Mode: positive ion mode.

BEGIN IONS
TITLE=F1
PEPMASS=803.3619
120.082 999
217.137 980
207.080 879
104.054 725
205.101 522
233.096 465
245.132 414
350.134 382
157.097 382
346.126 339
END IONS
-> Unknown. Elutes at 289 s.

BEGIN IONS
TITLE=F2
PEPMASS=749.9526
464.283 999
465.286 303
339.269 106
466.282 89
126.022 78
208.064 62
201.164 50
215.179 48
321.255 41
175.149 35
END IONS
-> Unknown. Elutes at 304 s.

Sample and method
Sample origin: Kyphosus sandwicensis
Instrument: maXis
Preparation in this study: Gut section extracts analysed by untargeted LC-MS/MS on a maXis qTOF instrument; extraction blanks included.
Setting: farmed
Treatment: mixed Sargassum and Gracilaria diet
Material: gut (foregut or midgut)
Study: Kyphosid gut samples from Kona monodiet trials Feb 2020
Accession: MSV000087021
